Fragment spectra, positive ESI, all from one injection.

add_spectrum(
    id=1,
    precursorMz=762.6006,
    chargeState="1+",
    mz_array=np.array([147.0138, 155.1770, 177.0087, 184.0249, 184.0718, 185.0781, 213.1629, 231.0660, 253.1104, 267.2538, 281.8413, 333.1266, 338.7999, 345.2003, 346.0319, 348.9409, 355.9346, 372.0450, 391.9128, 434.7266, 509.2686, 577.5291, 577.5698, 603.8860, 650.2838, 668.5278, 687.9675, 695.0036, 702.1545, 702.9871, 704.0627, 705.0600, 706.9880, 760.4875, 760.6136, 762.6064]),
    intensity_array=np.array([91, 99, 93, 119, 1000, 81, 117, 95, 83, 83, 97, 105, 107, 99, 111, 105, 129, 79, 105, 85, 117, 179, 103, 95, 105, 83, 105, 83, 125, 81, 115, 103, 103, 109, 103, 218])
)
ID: Level 3: PC 34:0 | C42H84NO8P | [M+H]+. RT = 6.6 min.
Peak formulas, by exact mass: 762.6064 C42H85NO8P+ (precursor) | 577.5291 C34H74O4P+ | 231.0660 C13H11O4+ | 213.1629 C16H21+ | 184.0249 C7H6NO5+

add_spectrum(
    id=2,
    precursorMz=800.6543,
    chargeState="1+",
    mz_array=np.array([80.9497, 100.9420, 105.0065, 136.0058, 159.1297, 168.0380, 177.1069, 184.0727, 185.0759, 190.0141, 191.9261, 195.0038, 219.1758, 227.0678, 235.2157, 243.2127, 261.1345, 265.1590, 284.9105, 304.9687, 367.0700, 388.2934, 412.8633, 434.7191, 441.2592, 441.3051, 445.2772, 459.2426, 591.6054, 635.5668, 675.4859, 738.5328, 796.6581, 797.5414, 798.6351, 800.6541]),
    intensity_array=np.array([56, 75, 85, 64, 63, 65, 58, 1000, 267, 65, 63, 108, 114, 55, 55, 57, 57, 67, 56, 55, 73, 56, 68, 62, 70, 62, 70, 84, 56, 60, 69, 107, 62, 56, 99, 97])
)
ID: ether phosphatidylcholine; PC O-38:2; C46H90NO7P; [M+H]+. RT = 10.1 min.
Peak formulas, by exact mass: 800.6541 C46H91NO7P+ (precursor) | 591.6054 C40H79O2+ | 265.1590 C19H21O+ | 227.0678 C7H16O6P+ | 219.1758 C15H23O+

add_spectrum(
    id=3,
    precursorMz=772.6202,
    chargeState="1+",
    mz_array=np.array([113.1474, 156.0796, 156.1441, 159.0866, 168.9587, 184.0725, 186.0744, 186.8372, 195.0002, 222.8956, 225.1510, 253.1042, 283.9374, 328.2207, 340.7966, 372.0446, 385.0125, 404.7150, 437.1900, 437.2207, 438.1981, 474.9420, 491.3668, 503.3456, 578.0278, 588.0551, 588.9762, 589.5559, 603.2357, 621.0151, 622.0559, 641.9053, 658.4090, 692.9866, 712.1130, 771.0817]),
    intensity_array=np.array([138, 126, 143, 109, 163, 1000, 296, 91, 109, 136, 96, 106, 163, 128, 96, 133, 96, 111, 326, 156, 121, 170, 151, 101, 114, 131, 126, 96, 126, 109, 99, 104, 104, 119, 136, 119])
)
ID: Level 3: PC O-36:2 | C44H86NO7P | [M+H]+. Only the total of carbons and double bonds is known. RT = 6.1 min.
Peak formulas, by exact mass: 589.5559 C39H73O3+ | 156.0796 C11H10N+

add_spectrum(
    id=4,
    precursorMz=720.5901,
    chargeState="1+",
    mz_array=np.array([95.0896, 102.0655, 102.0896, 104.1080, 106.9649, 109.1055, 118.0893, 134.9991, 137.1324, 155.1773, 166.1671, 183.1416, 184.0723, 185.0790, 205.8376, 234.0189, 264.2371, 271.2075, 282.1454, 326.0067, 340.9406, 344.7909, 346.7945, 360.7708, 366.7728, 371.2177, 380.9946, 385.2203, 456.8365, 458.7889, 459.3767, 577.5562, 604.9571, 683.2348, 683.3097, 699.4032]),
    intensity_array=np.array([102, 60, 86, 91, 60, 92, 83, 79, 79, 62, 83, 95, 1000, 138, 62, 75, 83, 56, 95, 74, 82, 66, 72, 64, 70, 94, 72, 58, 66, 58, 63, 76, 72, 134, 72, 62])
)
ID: Level 3: PC O-32:0 | C40H82NO7P | [M+H]+. RT = 9.8 min.
Peak formulas, by exact mass: 577.5562 C38H73O3+ | 371.2177 C16H36O7P+ | 282.1454 C11H25NO5P+ | 137.1324 C10H17+ | 104.1080 C5H14NO+

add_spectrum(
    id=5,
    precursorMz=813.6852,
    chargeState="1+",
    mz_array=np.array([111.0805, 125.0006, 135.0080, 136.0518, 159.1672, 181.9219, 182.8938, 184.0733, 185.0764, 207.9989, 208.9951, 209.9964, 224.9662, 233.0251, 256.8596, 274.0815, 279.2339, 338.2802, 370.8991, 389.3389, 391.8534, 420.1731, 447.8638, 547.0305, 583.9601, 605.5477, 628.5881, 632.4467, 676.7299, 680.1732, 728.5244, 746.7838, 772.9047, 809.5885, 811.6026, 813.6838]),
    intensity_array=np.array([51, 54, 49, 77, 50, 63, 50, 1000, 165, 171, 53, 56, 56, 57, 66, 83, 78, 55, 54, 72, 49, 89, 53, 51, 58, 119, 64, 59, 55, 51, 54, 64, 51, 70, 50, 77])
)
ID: Lipid: SM 42:2;O2 (C47H93N2O6P, [M+H]+). RT = 7.3 min.
Peak formulas, by exact mass: 813.6838 C47H94N2O6P+ (precursor) | 676.7299 C46H94NO+ | 338.2802 C17H41NO3P+ | 208.9951 C4H6N2O6P+ | 125.0006 C2H6O4P+ | 111.0805 C7H11O+

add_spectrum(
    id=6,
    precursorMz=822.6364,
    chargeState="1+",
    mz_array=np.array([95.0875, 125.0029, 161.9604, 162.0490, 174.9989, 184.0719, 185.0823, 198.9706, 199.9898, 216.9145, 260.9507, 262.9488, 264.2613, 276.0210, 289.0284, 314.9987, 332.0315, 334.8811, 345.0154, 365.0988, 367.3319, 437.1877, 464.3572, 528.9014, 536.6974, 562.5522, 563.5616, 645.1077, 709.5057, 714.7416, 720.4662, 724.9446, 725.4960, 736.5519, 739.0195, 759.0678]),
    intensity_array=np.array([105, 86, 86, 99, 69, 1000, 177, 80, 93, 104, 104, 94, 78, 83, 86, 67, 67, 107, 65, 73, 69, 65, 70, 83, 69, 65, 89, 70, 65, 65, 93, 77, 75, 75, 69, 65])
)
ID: ether phosphatidylcholine; PC O-40:5; C48H88NO7P; [M+H]+. RT = 7.6 min.
Peak formulas, by exact mass: 562.5522 C37H72NO2+ | 174.9989 C2H8O7P+

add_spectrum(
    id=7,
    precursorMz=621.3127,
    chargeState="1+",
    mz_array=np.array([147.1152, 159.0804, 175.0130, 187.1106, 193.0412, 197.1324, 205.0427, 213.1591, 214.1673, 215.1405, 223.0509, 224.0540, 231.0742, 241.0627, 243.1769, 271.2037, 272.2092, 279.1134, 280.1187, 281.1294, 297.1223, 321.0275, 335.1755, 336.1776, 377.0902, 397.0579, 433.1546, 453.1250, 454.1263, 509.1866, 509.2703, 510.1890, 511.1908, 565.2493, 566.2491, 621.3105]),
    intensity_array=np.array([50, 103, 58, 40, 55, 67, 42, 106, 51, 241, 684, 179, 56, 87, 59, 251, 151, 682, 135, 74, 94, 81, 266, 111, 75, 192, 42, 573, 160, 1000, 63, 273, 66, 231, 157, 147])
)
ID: Ion C33H51O7P2+, likely [M+H]+ of C33H50O7P2; structure open. Class: Benzene and substituted derivatives. (p = 0.92). RT = 9.7 min.
Chance of each structure for C33H50O7P2 [M+H]+: CC(C)(C)c1ccc(OP2OCC3(CO2)COP(=O)(Oc2ccc(C(C)(C)C)cc2C(C)(C)C)OC3)c(C(C)(C)C)c1 0.30 | CC(C)(C)c1ccc(OP2(=O)OCC3(CO2)COP(=O)(c2ccc(C(C)(C)C)cc2C(C)(C)C)OC3)c(C(C)(C)C)c1 (in silico) 0.04 | something else 0.66
Peak formulas, by exact mass: 621.3105 C33H51O7P2+ (precursor) | 565.2493 C29H43O7P2+ | 509.1866 C25H35O7P2+ | 453.1250 C21H27O7P2+ | 433.1546 C19H31O7P2+ | 397.0579 C17H19O7P2+ | 377.0902 C15H23O7P2+ | 321.0275 C11H15O7P2+ | 281.1294 C15H22O3P+ | 271.2037 C19H27O+ | 241.0627 C11H14O4P+ | 197.1324 C15H17+ | 159.0804 C11H11O+

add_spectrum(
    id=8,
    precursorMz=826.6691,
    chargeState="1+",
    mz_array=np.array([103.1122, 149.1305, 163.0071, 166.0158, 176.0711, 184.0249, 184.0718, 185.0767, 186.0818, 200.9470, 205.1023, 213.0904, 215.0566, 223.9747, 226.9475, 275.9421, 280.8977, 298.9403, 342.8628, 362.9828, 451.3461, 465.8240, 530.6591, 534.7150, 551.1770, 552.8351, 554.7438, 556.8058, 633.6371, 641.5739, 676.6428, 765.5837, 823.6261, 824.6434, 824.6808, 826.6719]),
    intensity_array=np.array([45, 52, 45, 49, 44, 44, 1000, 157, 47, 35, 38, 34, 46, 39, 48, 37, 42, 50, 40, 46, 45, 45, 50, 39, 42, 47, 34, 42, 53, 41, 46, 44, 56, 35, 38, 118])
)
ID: Lipid: PC O-40:3 (C48H92NO7P, [M+H]+). RT = 13.3 min.
Peak formulas, by exact mass: 826.6719 C48H93NO7P+ (precursor) | 676.6428 C47H82NO+ | 633.6371 C46H81+ | 176.0711 C10H10NO2+ | 103.1122 C6H15O+

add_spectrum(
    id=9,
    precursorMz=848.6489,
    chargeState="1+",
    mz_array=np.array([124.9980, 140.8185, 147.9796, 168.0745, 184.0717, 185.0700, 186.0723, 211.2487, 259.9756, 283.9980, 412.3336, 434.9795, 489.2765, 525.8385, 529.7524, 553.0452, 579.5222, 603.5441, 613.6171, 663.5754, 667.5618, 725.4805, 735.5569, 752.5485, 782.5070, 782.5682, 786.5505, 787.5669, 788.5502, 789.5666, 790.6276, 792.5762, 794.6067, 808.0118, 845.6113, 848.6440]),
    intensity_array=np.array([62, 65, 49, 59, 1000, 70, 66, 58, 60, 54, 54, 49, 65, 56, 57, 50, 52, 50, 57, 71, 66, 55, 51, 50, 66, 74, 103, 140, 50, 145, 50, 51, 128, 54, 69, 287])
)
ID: Lipid: PC O-42:6 (C50H90NO7P, [M+H]+). RT = 9.1 min.
Peak formulas, by exact mass: 848.6440 C50H91NO7P+ (precursor) | 794.6067 C46H85NO7P+ | 603.5441 C36H76O4P+ | 147.9796 C3H3NO4P+

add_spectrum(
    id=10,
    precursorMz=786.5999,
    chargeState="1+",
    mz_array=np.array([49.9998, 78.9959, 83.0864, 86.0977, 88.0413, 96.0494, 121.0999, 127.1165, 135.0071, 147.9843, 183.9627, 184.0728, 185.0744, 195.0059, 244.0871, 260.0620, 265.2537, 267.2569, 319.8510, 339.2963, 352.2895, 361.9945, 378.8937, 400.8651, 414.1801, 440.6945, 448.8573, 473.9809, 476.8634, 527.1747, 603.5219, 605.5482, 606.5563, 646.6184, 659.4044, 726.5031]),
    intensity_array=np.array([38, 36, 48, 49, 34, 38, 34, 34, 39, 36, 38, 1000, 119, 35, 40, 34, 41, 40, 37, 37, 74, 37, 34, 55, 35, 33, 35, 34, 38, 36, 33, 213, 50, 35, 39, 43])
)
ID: Level 3: PC 36:2 | C44H84NO8P | [M+H]+. RT = 7.4 min.
Peak formulas, by exact mass: 605.5482 C39H73O4+ | 265.2537 C18H33O+ | 83.0864 C6H11+

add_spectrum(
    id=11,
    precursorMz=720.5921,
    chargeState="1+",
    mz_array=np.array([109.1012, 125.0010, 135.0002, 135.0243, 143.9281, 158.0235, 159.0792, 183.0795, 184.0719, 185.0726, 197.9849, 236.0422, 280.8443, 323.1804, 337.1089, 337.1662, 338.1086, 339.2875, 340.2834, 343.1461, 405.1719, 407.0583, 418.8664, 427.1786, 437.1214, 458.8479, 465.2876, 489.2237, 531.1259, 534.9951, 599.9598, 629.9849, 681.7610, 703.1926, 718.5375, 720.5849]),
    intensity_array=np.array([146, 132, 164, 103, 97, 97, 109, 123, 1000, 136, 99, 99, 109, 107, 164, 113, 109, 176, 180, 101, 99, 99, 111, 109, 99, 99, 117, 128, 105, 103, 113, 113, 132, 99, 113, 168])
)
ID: [M+H]+ of PC O-32:0, C40H82NO7P (rule-based lipid annotation). RT = 6.9 min.
Peak formulas, by exact mass: 720.5849 C40H83NO7P+ (precursor) | 340.2834 C20H38NO3+ | 339.2875 C21H39O3+ | 183.0795 C13H11O+ | 159.0792 C11H11O+ | 109.1012 C8H13+

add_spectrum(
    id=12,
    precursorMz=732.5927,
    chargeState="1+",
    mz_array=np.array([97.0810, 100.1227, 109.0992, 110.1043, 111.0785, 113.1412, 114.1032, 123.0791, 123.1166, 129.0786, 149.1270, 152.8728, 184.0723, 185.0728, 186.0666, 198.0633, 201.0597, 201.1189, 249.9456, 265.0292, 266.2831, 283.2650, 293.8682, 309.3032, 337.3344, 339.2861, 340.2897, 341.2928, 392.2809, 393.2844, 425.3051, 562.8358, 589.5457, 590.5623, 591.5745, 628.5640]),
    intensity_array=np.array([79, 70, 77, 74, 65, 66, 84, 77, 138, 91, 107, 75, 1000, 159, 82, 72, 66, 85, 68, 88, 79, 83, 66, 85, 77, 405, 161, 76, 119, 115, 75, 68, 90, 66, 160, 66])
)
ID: The ion is best explained as C41H83NO7P+. RT = 8.7 min.
Peak formulas, by exact mass: 628.5640 C41H74NO3+ | 591.5745 C39H75O3+ | 590.5623 C35H77NO3P+ | 425.3051 C21H46O6P+ | 392.2809 C23H38NO4+ | 283.2650 C18H35O2+ | 266.2831 C18H36N+ | 123.1166 C9H15+

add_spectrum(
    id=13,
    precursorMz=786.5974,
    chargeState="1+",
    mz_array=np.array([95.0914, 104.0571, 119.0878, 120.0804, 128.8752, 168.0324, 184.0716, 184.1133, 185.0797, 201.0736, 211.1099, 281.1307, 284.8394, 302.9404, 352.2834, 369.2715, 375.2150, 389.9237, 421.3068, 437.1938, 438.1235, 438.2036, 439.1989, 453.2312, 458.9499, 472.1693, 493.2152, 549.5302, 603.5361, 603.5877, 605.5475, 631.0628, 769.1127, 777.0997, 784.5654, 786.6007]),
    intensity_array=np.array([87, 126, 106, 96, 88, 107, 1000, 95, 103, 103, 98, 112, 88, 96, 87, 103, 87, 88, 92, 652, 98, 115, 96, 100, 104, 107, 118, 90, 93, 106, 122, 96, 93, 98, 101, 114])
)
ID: PC 36:2, C44H84NO8P, [M+H]+; phosphatidylcholine by its class-specific fragments. RT = 6.2 min.
Peak formulas, by exact mass: 786.6007 C44H85NO8P+ (precursor) | 605.5475 C39H73O4+ | 603.5361 C39H71O4+ | 421.3068 C22H46O5P+ | 352.2834 C21H38NO3+ | 211.1099 C8H20O4P+ | 185.0797 C9H13O4+ | 184.1133 C13H14N+ | 120.0804 C8H10N+

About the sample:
Source: Homo sapiens
MS platform: maXis
Run details: method: C18 reversed-phase, positive ESI, maXis qTOF; material: mouth rinse
Dataset: Cross Sectional CF Sputum Samples
